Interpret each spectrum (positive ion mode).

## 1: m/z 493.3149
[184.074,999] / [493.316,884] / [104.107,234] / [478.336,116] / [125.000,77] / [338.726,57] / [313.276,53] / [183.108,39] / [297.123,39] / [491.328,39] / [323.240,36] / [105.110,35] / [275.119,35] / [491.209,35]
Unassigned. RT 459 s.

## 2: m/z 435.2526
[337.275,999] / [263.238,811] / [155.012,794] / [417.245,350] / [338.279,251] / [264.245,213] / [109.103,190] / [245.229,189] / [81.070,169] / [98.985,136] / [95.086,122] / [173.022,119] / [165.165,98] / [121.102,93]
The ion is C21H40O7P+. (p = 0.99). RT 461 s.
Annotated peaks: m/z 81.070 C6H9+; m/z 95.086 C7H11+; m/z 98.985 H4O4P+; m/z 121.102 C9H13+; m/z 155.012 C3H8O5P+; m/z 165.165 C12H21+; m/z 173.022 C3H10O6P+; m/z 245.229 C18H29+ (loss of C3H11O7P); m/z 263.238 C18H31O+ (loss of C3H9O6P); m/z 337.275 C21H37O3+ (loss of H3PO4); m/z 417.245 C21H38O6P+ (loss of H2O)

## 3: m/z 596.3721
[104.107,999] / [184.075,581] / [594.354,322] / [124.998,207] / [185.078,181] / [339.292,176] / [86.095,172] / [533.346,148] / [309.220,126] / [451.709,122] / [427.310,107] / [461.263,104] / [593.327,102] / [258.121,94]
Lipid: LPC 24:6 (C32H54NO7P, [M+H]+). The chain is known only by its carbons and double bonds. RT 460 s.
Annotated peaks: m/z 104.107 C5H14NO+; m/z 184.075 C5H15NO4P+; m/z 309.220 C15H34O4P+; m/z 339.292 C21H39O3+; m/z 533.346 C31H50O5P+ (loss of CH5NO2)

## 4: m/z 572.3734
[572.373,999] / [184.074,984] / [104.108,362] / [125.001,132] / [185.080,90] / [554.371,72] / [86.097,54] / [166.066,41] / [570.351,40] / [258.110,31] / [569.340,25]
Level 3: LPC 22:4 | C30H54NO7P | [M+H]+. Double-bond position and branching are not determined. RT 462 s.
Annotated peaks: m/z 86.097 C5H12N+; m/z 104.108 C5H14NO+; m/z 125.001 C2H6O4P+; m/z 166.066 C12H8N+; m/z 184.074 C5H15NO4P+; m/z 572.373 C30H55NO7P+ (precursor)

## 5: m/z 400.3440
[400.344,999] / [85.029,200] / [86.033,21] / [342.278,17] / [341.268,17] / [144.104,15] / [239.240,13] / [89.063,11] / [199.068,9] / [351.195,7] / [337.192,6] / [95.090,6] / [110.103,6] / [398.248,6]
[M+H]+ of CAR 16:0, C23H45NO4 (rule-based lipid annotation). The spectrum gives chain length, not branching or attachment site. RT 461 s.
Annotated peaks: m/z 85.029 C4H5O2+; m/z 239.240 C16H31O+ (loss of C7H15NO3); m/z 341.268 C20H37O4+ (loss of C3H9N); m/z 400.344 C23H46NO4+ (precursor)

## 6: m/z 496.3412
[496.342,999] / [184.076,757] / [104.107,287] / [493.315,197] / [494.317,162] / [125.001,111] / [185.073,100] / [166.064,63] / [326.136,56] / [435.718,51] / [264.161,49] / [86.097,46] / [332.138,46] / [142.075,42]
[M+H]+ of LPC 16:0, C24H50NO7P (rule-based lipid annotation). RT 464 s.
Annotated peaks: m/z 86.097 C5H12N+; m/z 104.107 C5H14NO+; m/z 125.001 C2H6O4P+; m/z 166.064 C5H13NO3P+; m/z 264.161 C15H22NO3+; m/z 326.136 C12H25NO7P+ (loss of C12H26); m/z 496.342 C24H51NO7P+ (precursor)

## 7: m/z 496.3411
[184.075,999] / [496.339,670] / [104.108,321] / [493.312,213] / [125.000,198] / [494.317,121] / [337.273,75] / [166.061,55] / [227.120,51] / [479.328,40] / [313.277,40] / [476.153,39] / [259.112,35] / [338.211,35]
[M+H]+ of LPC 16:0, C24H50NO7P (rule-based lipid annotation). Branching and the place of the chain on the backbone are not determined. RT 463 s.
Annotated peaks: m/z 104.108 C5H14NO+; m/z 125.000 C2H6O4P+; m/z 184.075 C5H15NO4P+; m/z 337.273 C21H37O3+ (loss of C3H14NO4P); m/z 496.339 C24H51NO7P+ (precursor)

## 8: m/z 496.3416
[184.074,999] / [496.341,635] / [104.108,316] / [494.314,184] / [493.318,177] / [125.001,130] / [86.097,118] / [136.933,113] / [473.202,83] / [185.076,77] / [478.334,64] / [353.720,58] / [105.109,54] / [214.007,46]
lysophosphatidylcholine; LPC 16:0; C24H50NO7P; [M+H]+. RT 461 s.
Annotated peaks: m/z 86.097 C5H12N+; m/z 104.108 C5H14NO+; m/z 125.001 C2H6O4P+; m/z 184.074 C5H15NO4P+; m/z 478.334 C24H49NO6P+ (loss of H2O); m/z 496.341 C24H51NO7P+ (precursor)

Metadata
Source: Homo sapiens
Mass spectrometer: maXis 4G
Study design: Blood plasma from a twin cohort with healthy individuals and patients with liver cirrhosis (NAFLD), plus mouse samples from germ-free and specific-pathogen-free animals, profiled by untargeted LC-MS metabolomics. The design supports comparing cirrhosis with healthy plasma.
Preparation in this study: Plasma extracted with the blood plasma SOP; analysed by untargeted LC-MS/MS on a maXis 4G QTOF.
Clinical group: healthy
Material: blood plasma
Project: Nobel twin study blood plasma
